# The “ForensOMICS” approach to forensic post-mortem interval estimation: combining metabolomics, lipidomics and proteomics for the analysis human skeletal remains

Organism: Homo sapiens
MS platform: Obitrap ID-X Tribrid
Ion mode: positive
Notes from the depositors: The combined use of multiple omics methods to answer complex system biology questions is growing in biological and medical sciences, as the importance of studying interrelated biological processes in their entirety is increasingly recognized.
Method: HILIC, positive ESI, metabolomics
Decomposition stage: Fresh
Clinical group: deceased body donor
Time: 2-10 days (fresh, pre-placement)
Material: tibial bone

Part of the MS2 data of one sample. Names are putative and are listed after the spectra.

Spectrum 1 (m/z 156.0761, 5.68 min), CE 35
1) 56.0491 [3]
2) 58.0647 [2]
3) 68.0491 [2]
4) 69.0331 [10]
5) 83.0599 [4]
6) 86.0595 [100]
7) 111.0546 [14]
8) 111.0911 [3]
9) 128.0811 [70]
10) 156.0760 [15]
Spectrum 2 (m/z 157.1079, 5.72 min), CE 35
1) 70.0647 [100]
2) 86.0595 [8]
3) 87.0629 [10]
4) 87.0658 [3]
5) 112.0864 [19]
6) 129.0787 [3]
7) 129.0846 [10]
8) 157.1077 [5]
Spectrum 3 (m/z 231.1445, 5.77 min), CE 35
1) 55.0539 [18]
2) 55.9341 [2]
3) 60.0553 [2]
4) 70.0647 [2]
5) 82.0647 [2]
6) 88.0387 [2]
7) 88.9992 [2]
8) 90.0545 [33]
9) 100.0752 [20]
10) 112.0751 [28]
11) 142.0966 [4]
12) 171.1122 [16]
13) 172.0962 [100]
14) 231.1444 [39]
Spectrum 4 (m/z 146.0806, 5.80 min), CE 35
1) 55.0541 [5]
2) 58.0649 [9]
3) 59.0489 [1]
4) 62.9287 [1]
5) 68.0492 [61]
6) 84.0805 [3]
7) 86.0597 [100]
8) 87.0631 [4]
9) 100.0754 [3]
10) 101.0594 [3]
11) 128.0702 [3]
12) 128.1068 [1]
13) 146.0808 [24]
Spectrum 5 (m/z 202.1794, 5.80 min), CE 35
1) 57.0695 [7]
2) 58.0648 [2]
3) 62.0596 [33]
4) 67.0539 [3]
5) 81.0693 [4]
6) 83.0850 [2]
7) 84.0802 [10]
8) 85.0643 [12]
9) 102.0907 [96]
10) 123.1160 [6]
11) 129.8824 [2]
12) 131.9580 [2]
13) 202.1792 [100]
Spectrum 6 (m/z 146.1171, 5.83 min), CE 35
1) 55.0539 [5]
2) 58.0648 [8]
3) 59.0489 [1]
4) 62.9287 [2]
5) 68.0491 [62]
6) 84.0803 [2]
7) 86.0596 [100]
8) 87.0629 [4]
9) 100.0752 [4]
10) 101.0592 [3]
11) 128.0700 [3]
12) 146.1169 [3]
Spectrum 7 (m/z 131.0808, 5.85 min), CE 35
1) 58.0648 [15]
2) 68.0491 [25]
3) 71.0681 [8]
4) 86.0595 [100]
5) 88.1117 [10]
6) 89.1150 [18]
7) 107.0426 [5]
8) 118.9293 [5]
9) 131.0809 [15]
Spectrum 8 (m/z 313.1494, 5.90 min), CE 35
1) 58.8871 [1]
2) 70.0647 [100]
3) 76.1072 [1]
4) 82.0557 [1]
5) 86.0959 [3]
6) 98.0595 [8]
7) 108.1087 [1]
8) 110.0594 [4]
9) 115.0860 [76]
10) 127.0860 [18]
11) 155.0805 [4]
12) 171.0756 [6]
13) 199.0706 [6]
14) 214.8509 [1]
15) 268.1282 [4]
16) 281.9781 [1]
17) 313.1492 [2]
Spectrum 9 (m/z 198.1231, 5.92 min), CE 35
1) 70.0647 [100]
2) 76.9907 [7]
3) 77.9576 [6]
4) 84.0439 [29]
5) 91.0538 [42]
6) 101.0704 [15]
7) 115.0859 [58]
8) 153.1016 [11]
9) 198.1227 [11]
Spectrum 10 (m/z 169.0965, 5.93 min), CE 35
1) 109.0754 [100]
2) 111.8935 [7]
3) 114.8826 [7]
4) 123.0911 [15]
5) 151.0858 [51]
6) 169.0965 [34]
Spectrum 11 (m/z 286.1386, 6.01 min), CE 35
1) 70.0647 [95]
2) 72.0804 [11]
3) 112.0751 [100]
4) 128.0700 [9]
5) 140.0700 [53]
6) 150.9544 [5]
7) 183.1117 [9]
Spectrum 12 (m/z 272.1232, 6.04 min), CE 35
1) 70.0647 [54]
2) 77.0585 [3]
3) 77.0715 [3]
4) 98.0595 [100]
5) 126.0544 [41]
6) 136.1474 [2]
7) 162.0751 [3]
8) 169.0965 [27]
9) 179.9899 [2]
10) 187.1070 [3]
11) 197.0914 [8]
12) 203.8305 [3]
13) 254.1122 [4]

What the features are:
1 (156.0761): The ion is C6H10N3O2+.
Fragment ions: 69.0331 C4H5O+; 86.0595 C4H8NO+; 111.0546 C5H7N2O+; 128.0811 C5H10N3O+; 156.0760 precursor
2 (157.1079): The ion is C6H13N4O+.
Fragment ions: 70.0647 C4H8N+; 86.0595 C4H8NO+; 112.0864 C5H10N3+; 157.1077 precursor
Candidates, with the chance of each: Arginine, NC(N)=NCCCC(N)C(=O)O as [M+H-H2O]+: 0.30; 1-carbamimidoylpyrrolidine-2-carboxamide, N=C(N)N1CCCC1C(N)=O as [M+H]+: 0.08; 2-(2-oxopiperidin-3-yl)guanidine, NC(N)=NC1CCCNC1=O as [M+H]+: 0.06; 3-amino-2-oxopiperidine-1-carboximidamide, N=C(N)N1CCCC(N)C1=O as [M+H]+: 0.05; something else: 0.51
3 (231.1445): C9H19N4O3+; most likely C9H18N4O3 as [M+H]+. No structure assigned. Class: Carboxylic acids and derivatives.
Fragment ions: 55.0539 C4H7+; 90.0545 C3H8NO2+; 100.0752 C5H10NO+; 112.0751 C6H10NO+; 171.1122 C8H15N2O2+; 172.0962 C8H14NO3+; 231.1444 precursor
Candidates for C9H18N4O3 [M+H]+, with the chance of each: COC(=O)CNC(=O)CCCCN=C(N)N (in silico): 0.09; NC(N)=NCCCCC(=O)NCCC(=O)O (in silico): 0.08; something else: 0.83
4 (146.0806): C6H12NO3+; most likely C6H11NO3 as [M+H]+. No structure assigned.
Fragment ions: 55.0541 C4H7+; 58.0649 C3H8N+; 68.0492 C4H6N+; 86.0597 C4H8NO+; 146.0808 precursor
Candidates for C6H11NO3 [M+H]+, with the chance of each: COC(=O)C1CC(O)CN1: 0.43; something else: 0.57
5 (202.1794): [M+H]+, C11H23NO2, CC1(C)CC(O)CC(C)(C)N1CCO, 4-Hydroxy-1-(2-hydroxyethyl)-2,2,6,6-tetramethylpiperidine [level 2].
Fragment ions: 57.0695 C4H9+; 58.0648 C3H8N+; 62.0596 C2H8NO+; 67.0539 C5H7+; 81.0693 C6H9+; 83.0850 C6H11+; 84.0802 C5H10N+ tetrahydropyridinium (piperidine type); 85.0643 C5H9O+; 102.0907 C5H12NO+; 123.1160 C9H15+; 202.1792 precursor
6 (146.1171): The ion is C7H16NO2+.
Fragment ions: 55.0539 C4H7+; 58.0648 C3H8N+; 68.0491 C4H6N+; 86.0596 C4H8NO+; 146.1169 precursor
7 (131.0808): C5H11N2O2+; most likely C5H10N2O2 as [M+H]+. No structure assigned.
Fragment ions: 58.0648 C3H8N+; 68.0491 C4H6N+; 86.0595 C4H8NO+; 131.0809 precursor
Candidates for C5H10N2O2 [M+H]+, with the chance of each: 4-hydroxypyrrolidine-2-carboxamide, NC(=O)C1CC(O)CN1: 0.28; N-(3-hydroxypyrrolidin-2-yl)formamide, O=CNC1NCCC1O: 0.03; something else: 0.69
8 (313.1494): The ion is C13H21N4O5+.
Fragment ions: 70.0647 C4H8N+; 98.0595 C5H8NO+; 115.0860 C5H11N2O+; 127.0860 C6H11N2O+; 155.0805 C7H11N2O2+; 171.0756 C7H11N2O3+; 199.0706 C8H11N2O4+; 313.1492 precursor
9 (198.1231): The ion is C9H16N3O2+.
Fragment ions: 70.0647 C4H8N+; 84.0439 C4H6NO+; 91.0538 C7H7+; 101.0704 C4H9N2O+; 115.0859 C5H11N2O+; 153.1016 C8H13N2O+; 198.1227 precursor
10 (169.0965): The ion is C8H13N2O2+.
Fragment ions: 109.0754 C6H9N2+; 123.0911 C7H11N2+; 151.0858 C8H11N2O+; 169.0965 precursor
11 (286.1386): C12H20N3O5+; most likely C12H19N3O5 as [M+H]+. No structure assigned.
Fragment ions: 70.0647 C4H8N+; 72.0804 C4H10N+; 112.0751 C6H10NO+; 128.0700 C6H10NO2+; 140.0700 C7H10NO2+; 183.1117 C9H15N2O2+
Candidates for C12H19N3O5 [M+H]+, with the chance of each: CC(=O)N1CCCC1C(=O)NC(CCC(N)=O)C(=O)O (in silico): 0.15; something else: 0.85
12 (272.1232): C11H18N3O5+; most likely C11H17N3O5 as [M+H]+. No structure assigned.
Fragment ions: 70.0647 C4H8N+; 98.0595 C5H8NO+; 126.0544 C6H8NO2+; 169.0965 C8H13N2O2+; 197.0914 C9H13N2O3+
Candidates for C11H17N3O5 [M+H]+, with the chance of each: CC(NC(=O)C1CCCN1C=O)C(=O)NCC(=O)O (in silico): 0.21; something else: 0.79
